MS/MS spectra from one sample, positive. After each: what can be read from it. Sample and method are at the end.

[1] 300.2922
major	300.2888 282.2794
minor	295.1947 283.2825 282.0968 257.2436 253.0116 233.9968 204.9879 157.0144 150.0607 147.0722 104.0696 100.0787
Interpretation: Ion C18H38NO2+, likely [M+H]+ of C18H37NO2; structure open. Confidence 0.91. Elutes at 8.3 min.
Peaks: 104.0696 C4H10NO2+; 282.2794 C18H36NO+; 300.2888 precursor

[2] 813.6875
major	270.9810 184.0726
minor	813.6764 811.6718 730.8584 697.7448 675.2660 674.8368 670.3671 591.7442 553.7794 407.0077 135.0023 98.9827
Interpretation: sphingomyelin; SM 42:2;O2; C47H93N2O6P; [M+H]+. Elutes at 10.9 min.
Peaks: 98.9827 H4O4P+; 184.0726 C5H15NO4P+; 813.6764 precursor

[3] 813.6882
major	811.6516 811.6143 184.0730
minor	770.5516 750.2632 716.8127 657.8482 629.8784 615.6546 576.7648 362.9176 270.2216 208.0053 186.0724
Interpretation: sphingomyelin; SM 42:2;O2; C47H93N2O6P; [M+H]+. Elutes at 11.0 min.
Peaks: 184.0730 C5H15NO4P+; 270.2216 C19H28N+; 615.6546 C42H83N2+

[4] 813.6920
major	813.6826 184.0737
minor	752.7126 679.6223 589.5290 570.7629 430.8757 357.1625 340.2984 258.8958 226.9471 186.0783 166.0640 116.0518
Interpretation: sphingomyelin; SM 42:2;O2; C47H93N2O6P; [M+H]+. Elutes at 11.1 min.
Peaks: 340.2984 C24H38N+; 813.6826 precursor

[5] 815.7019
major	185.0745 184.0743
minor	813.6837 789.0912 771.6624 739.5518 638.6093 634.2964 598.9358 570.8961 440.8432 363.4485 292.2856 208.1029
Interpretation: Level 3: SM 42:1;O2 | C47H95N2O6P | [M+H]+. Elutes at 11.4 min.
Peaks: 771.6624 C46H92O6P+

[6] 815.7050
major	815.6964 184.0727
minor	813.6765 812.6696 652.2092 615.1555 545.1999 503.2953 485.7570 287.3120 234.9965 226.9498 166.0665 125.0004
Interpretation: Lipid: SM 42:1;O2 (C47H95N2O6P, [M+H]+). Elutes at 11.6 min.
Peaks: 125.0004 C2H6O4P+; 166.0665 C12H8N+; 184.0727 C5H15NO4P+; 815.6964 precursor

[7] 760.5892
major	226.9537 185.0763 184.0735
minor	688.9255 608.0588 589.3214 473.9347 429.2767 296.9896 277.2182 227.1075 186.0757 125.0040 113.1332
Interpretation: Fragments are those of a phosphatidylcholine. Mass fits PC 34:1, C42H82NO8P, as [M+H]+. Elutes at 11.7 min.
Peaks: 113.1332 C8H17+; 227.1075 C15H15O2+; 277.2182 C18H29O2+; 429.2767 C23H42O5P+

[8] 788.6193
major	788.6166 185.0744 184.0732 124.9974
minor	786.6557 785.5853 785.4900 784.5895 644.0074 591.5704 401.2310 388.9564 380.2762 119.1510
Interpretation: PC 36:1, C44H86NO8P, [M+H]+; phosphatidylcholine by its class-specific fragments. Elutes at 11.7 min.
Peaks: 380.2762 C22H38NO4+; 591.5704 C39H75O3+; 788.6166 precursor

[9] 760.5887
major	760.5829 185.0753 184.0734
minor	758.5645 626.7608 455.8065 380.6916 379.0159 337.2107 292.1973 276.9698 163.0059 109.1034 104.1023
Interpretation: PC 34:1, C42H82NO8P, [M+H]+; phosphatidylcholine by its class-specific fragments. Elutes at 11.7 min.

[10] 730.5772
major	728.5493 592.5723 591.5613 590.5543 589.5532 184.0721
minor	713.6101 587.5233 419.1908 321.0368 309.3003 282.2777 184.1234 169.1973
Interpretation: Ion formula probably C41H81NO7P+. Class: Glycerophospholipids. Confidence 0.65. Elutes at 11.8 min.
Peaks: 184.0721 C5H15NO4P+; 282.2777 C18H36NO+; 589.5532 C39H73O3+

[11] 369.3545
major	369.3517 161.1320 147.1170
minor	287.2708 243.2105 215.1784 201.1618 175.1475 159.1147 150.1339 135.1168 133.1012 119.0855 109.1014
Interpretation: Ion formula C27H45+; adduct and structure open. Class: Steroids and steroid derivatives. Confidence 1.00. Elutes at 11.8 min.
Peaks: 109.1014 C8H13+; 119.0855 C9H11+; 133.1012 C10H13+; 135.1168 C10H15+; 147.1170 C11H15+; 159.1147 C12H15+; 161.1320 C12H17+; 175.1475 C13H19+; 201.1618 C15H21+; 215.1784 C16H23+; 243.2105 C18H27+; 287.2708 C21H35+; 369.3517 precursor

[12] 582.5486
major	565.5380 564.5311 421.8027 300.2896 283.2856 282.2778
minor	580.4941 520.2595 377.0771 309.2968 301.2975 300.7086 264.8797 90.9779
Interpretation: Ion formula C36H72NO4+; adduct and structure open. Class: Sphingolipids. Confidence 0.98. Elutes at 12.0 min.
Peaks: 282.2778 C18H36NO+; 300.2896 C18H38NO2+; 564.5311 C36H70NO3+

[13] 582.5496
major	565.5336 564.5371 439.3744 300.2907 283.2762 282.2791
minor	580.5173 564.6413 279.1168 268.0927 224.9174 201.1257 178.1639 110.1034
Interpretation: Ion formula C36H72NO4+; adduct and structure open. Class: Sphingolipids. Confidence 0.97. Elutes at 12.0 min.
Peaks: 201.1257 C14H17O+; 282.2791 C18H36NO+; 300.2907 C18H38NO2+; 439.3744 C27H51O4+; 564.5371 C36H70NO3+

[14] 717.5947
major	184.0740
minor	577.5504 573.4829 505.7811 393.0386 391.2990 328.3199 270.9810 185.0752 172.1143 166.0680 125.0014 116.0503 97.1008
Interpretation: SM 35:1;O2, C40H81N2O6P, [M+H]+; sphingomyelin by its class-specific fragments. Elutes at 12.1 min.
Peaks: 97.1008 C7H13+; 116.0503 C8H6N+; 125.0014 C2H6O4P+; 328.3199 C20H42NO2+

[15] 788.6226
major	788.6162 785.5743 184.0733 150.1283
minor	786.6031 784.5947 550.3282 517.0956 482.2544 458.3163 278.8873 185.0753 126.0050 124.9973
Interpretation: Fragments are those of a phosphatidylcholine. Mass fits PC 36:1, C44H86NO8P, as [M+H]+. Sum composition; the individual chains are not resolved. Elutes at 12.2 min.
Peaks: 150.1283 C10H16N+; 788.6162 precursor

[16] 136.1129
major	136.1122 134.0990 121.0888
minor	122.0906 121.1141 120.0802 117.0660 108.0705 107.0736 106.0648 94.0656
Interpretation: Ion formula C9H14N+; adduct and structure open. Class: Pyridines and derivatives. Confidence 1.00. Elutes at 12.5 min.
Peaks: 94.0656 C6H8N+; 106.0648 C7H8N+; 120.0802 C8H10N+; 136.1122 precursor

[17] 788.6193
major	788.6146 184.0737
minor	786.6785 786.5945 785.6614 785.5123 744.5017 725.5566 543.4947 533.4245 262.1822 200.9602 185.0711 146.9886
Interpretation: PC 36:1, C44H86NO8P, [M+H]+; phosphatidylcholine by its class-specific fragments. Elutes at 12.7 min.
Peaks: 262.1822 C16H24NO2+; 788.6146 precursor

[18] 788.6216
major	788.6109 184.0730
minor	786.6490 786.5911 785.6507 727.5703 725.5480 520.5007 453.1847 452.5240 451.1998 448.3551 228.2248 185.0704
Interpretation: Level 3: PC 36:1 | C44H86NO8P | [M+H]+. Elutes at 12.8 min.
Peaks: 184.0730 C5H15NO4P+; 448.3551 C24H51NO4P+; 725.5480 C42H78O7P+; 727.5703 C42H80O7P+; 788.6109 precursor

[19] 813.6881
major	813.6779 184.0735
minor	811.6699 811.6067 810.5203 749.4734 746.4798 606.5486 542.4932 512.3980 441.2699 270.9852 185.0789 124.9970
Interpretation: Level 3: SM 42:2;O2 | C47H93N2O6P | [M+H]+. Elutes at 12.8 min.

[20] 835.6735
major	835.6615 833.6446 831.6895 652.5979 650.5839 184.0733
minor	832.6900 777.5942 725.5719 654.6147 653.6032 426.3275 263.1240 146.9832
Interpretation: Ion formula C47H93N2NaO6P+; adduct and structure open. Another ion of the same compound would help confirm this. Confidence 0.96. Elutes at 12.8 min.
Peaks: 777.5942 C43H83N2NaO6P+; 835.6615 precursor

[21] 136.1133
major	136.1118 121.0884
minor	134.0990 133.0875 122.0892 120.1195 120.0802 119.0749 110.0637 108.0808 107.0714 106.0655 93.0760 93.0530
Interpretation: Ion formula C9H14N+; adduct and structure open. Class: Pyridines and derivatives. Confidence 1.00. Elutes at 13.0 min.
Peaks: 106.0655 C7H8N+; 108.0808 C7H10N+; 120.0802 C8H10N+; 136.1118 precursor

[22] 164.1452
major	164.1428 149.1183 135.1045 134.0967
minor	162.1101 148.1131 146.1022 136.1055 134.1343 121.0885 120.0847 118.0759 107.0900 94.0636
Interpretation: Ion C11H18N+, likely [M+H]+ of C11H17N; structure open. Class: Pyridines and derivatives. Confidence 0.96. Elutes at 13.0 min.
Peaks: 94.0636 C6H8N+; 134.0967 C9H12N+; 148.1131 C10H14N+; 164.1428 precursor

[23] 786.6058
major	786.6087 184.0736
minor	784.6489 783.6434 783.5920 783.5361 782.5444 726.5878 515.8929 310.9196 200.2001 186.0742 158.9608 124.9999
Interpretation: Ion formula C44H85NO8P+; adduct and structure open. Class: Glycerophospholipids. Confidence 1.00. Elutes at 13.1 min.
Peaks: 124.9999 C2H6O4P+; 186.0742 C8H12NO4+; 200.2001 C12H26NO+

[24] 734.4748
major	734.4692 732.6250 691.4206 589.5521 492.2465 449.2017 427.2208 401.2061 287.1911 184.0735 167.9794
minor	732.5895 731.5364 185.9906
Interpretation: Precursor ion composition C41H69NO8P+; no structure assigned. Elutes at 13.2 min.
Peaks: 427.2208 C22H36O6P+; 492.2465 C26H39NO6P+; 734.4692 precursor

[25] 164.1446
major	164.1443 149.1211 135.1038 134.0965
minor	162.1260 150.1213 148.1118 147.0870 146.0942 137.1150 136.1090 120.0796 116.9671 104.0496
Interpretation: Ion C11H18N+, likely [M+H]+ of C11H17N; structure open. Class: Pyridines and derivatives. Confidence 0.98. Elutes at 13.5 min.
Peaks: 120.0796 C8H10N+; 134.0965 C9H12N+; 148.1118 C10H14N+; 164.1443 precursor

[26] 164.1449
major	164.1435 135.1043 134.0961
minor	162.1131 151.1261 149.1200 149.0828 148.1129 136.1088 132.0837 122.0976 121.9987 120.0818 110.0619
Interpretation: Ion C11H18N+, likely [M+H]+ of C11H17N; structure open. Class: Pyridines and derivatives. Confidence 0.97. Elutes at 14.1 min.
Peaks: 120.0818 C8H10N+; 122.0976 C8H12N+; 134.0961 C9H12N+; 148.1129 C10H14N+; 164.1435 precursor

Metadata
Source: Veillonella oral taxon 158
Mass spectrometer: maXis
Preparation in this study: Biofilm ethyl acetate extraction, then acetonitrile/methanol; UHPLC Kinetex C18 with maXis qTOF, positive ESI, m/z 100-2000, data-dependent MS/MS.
Material: biofilm extract
Data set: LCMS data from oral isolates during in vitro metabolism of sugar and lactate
Tags: oral bacteria
